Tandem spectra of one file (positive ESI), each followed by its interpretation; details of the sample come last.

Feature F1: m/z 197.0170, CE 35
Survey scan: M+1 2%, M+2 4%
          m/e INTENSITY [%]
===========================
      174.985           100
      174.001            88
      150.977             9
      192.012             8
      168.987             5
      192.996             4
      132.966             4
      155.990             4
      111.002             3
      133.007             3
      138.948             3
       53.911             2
Unassigned. Elutes at 21.0 min.

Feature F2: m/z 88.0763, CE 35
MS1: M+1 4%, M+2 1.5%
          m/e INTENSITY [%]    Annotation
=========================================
       88.076           100 C4H10NO+ (precursor)
       70.066            15 C4H8N+ (loss of H2O)
       59.060             3
Composition C4H10NO+; not identified further. May be an in-source fragment. Elutes at 22.5 min.

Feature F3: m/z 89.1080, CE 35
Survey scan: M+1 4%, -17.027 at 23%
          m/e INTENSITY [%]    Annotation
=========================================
       72.082           100 C4H10N+ (loss of NH3)
       89.108             1 C4H13N2+ (precursor)
       80.103             1
       54.068             1
       75.003             1
Composition C4H13N2+; not identified further. Elutes at 18.0 min.
Chance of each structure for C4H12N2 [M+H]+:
- 0.14 Putrescine, NCCCCN
- 0.05 1,1-Dimethylethylenediamine, CN(C)CCN
- 0.04 N'-methylpropane-1,3-diamine, CNCCCN
- 0.04 N-Ethylethylenediamine, CCNCCN
- 0.73 not listed

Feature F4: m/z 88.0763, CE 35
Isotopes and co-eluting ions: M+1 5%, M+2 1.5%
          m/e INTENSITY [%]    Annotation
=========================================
       88.076           100 C4H10NO+ (precursor)
       70.066            19 C4H8N+ (loss of H2O)
       59.061             3
Likely formula C4H9NO ([M+H]+, ion C4H10NO+). Elutes at 21.7 min.

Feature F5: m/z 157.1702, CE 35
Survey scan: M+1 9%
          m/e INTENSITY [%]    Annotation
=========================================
      157.170           100 C9H21N2+ (precursor)
      140.144            78 C9H18N+ (loss of NH3)
       58.066            27 C3H8N+ (loss of C6H13N)
      111.075             6
      111.068             2
      110.072             2
Composition C9H21N2+; not identified further. Elutes at 11.2 min.

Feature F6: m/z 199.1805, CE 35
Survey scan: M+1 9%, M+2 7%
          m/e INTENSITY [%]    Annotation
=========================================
       74.097           100 C4H12N+ (loss of C7H11NO)
      199.181            50 C11H23N2O+ (precursor)
      100.076            45 C5H10NO+ (loss of C6H13N)
      127.133             8
       50.078             7
Likely formula C11H22N2O ([M+H]+, ion C11H23N2O+). Elutes at 23.9 min.
Chance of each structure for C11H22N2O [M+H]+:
- 0.43 3-cyclohexyl-1,1-diethylurea, CCN(CC)C(=O)NC1CCCCC1
- 0.57 not listed

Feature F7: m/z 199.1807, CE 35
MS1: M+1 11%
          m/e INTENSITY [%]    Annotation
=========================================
       74.097           100 C4H12N+ (loss of C7H11NO)
      100.076            56 C5H10NO+ (loss of C6H13N)
      199.181            41 C11H23N2O+ (precursor)
       83.087            15 C6H11+ (loss of C5H12N2O)
       72.045             9 C3H6NO+ (loss of C8H17N)
       82.091             9
Likely formula C11H22N2O ([M+H]+, ion C11H23N2O+). Elutes at 15.3 min.
Chance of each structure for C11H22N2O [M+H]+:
- 0.20 3-cyclohexyl-1,1-diethylurea, CCN(CC)C(=O)NC1CCCCC1
- 0.80 not listed

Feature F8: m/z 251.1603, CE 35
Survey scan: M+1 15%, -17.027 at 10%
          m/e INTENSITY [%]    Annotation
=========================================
       72.082           100 C4H10N+ (loss of C6H13NO5)
      198.113            72 C10H16NO3+ (loss of 2 H2O + NH3)
      216.123            35 C10H18NO4+ (loss of H2O + NH3)
      114.092            32 C6H12NO+ (loss of C4H11NO4)
      234.134            31 C10H20NO5+ (loss of NH3)
      215.140            23 C10H19N2O3+ (loss of 2 H2O)
       70.066            23 C4H8N+ (loss of C6H15NO5)
      131.118             9 C6H15N2O+ (loss of C4H8O4)
       89.108             9 C4H13N2+ (loss of C6H10O5)
       84.082             6 C5H10N+ (loss of C5H13NO5)
      144.103             6 C7H14NO2+ (loss of C3H9NO3)
      233.151             5 C10H21N2O4+ (loss of H2O)
       85.029             5 C4H5O2+ (loss of C6H18N2O3)
      234.953             4
Likely formula C10H22N2O5 ([M+H]+, ion C10H23N2O5+). Elutes at 11.6 min.
Chance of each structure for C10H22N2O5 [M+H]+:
- 0.05 NCCCCNCC(=O)C(O)C(O)C(O)CO (in silico)
- 0.04 NCCCCNC1C(O)OC(CO)C(O)C1O (in silico)
- 0.04 NCCCCNCC1(O)OC(CO)C(O)C1O (in silico)
- 0.03 NCCCCNC(C=O)C(O)C(O)C(O)CO (in silico)
- 0.84 not listed

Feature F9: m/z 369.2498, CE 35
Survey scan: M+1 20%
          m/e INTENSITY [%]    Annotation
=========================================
      369.250           100 C18H33N4O4+ (precursor)
      241.155            30 C12H21N2O3+ (loss of C6H12N2O)
       84.082            22     C5H10N+
      128.107             4    C7H14NO+
       58.066             4      C3H8N+
      116.107             4    C6H14NO+
      324.193             4 C16H26N3O4+ (loss of C2H7N)
      144.102             3   C7H14NO2+
      296.197             3 C15H26N3O3+ (loss of C3H7NO)
      258.183             3 C12H24N3O3+ (loss of C6H9NO)
      126.092             1    C7H12NO+
      196.099             1 C10H14NO3+ (loss of C8H19N3O)
      227.139             1
      150.092             1
Ion formula probably C18H33N4O4+. Elutes at 10.7 min.

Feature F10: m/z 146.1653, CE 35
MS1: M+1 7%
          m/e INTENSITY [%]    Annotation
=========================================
       72.082           100 C4H10N+ (loss of C3H10N2)
      112.113            30
      146.165            24 C7H20N3+ (precursor)
      129.139            23 C7H17N2+ (loss of NH3)
      128.071            16
       69.992            11
Likely formula C7H19N3 ([M+H]+, ion C7H20N3+). Elutes at 17.8 min.
Chance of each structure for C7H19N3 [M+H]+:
- 0.30 spermidine, NCCCCNCCCN
- 0.05 N'-(3-aminopropyl)-2-methylpropane-1,3-diamine, CC(CN)CNCCCN
- 0.65 not listed

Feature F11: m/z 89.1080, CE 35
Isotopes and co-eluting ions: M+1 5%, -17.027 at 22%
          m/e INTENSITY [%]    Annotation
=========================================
       72.082           100 C4H10N+ (loss of NH3)
       72.045             2
       60.007             1
       78.067             1
Composition C4H13N2+; not identified further. Elutes at 17.0 min.
Chance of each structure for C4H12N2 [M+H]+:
- 0.11 Putrescine, NCCCCN
- 0.04 1,1-Dimethylethylenediamine, CN(C)CCN
- 0.85 not listed

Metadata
Species: Mus musculus
Acquired on: Thermo Q Exactive Orbitrap
Material: fetal heart
Genotype: Akita diabetic dam
Treatment: 13C-glucose infusion of dam for 3 hours
Health: diabetic pregnancy (hyperglycemic)
Time: embryonic day 15
Dataset: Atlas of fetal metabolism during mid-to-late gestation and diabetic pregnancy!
